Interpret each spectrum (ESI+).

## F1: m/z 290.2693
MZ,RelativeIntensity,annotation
56.0501,5.1,C3H6N+
57.0705,2.7,C4H9+
58.0656,4.4,C3H8N+
74.0604,8.7,C3H8NO+
85.0649,1.7,C5H9O+
88.0758,4.6,C4H10NO+
101.0601,2.2,C5H9O2+
106.0862,1.6,C4H12NO2+
118.0865,3.8,C5H12NO2+
122.0814,11.6,C4H12NO3+
169.0860,2.9,
242.2482,39.2,C15H32NO+
243.2522,3.2,
272.2589,2.6,C16H34NO2+
290.2693,100.0,C16H36NO3+ precursor
Annotation: Composition C16H36NO3+; not identified further. Likely class: Organonitrogen compounds. Observed at 4.5 min.

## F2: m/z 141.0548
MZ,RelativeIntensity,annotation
56.9427,8.3,
67.0545,4.3,C5H7+
72.9375,16.1,
90.9476,4.9,
95.0495,12.7,C6H7O+
95.0857,9.9,
99.0809,4.7,
113.9640,49.4,
123.0444,100.0,C7H7O2+
123.0809,8.1,
131.9747,6.5,
141.0550,27.3,C7H9O3+ precursor
Annotation: Composition C7H9O3+; not identified further. May be an in-source fragment. Observed at 4.6 min.

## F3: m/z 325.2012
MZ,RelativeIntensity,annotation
95.0855,14.6,C7H11+
97.0650,19.0,C6H9O+
99.0443,8.1,C5H7O2+
101.0597,18.2,C5H9O2+
109.0650,66.1,C7H9O+
109.1013,8.0,C8H13+
111.0442,9.1,C6H7O2+
111.0805,7.8,C7H11O+
113.0599,9.6,C6H9O2+
115.0755,8.5,C6H11O2+
119.0858,8.0,C9H11+
121.1014,77.3,C9H13+
122.1054,7.5,
123.0808,85.5,
131.0710,9.4,C6H11O3+
137.0964,11.2,C9H13O+
139.1122,27.0,C9H15O+
141.0916,11.4,C8H13O2+
149.0966,7.7,C10H13O+
159.1168,11.6,C12H15+
163.1118,34.0,C11H15O+
169.0863,100.0,C9H13O3+
170.0896,9.1,
179.1065,9.2,C11H15O2+
185.1322,22.4,
203.1435,18.2,C14H19O+
213.1277,9.5,C15H17O+
267.1591,15.8,C15H23O4+
Annotation: Composition C18H29O5+; not identified further. Observed at 4.6 min.

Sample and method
Source: Homo sapiens
Instrument: Q Exactive
Study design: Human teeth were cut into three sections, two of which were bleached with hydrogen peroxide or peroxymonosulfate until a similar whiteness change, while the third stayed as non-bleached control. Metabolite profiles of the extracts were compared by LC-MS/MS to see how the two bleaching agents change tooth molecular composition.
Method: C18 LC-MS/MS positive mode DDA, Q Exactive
Treatment: peroxymonosulfate bleaching
Material: tooth crown (enamel and dentin)
Dataset: phase 3 300 human teeth samples
Tags: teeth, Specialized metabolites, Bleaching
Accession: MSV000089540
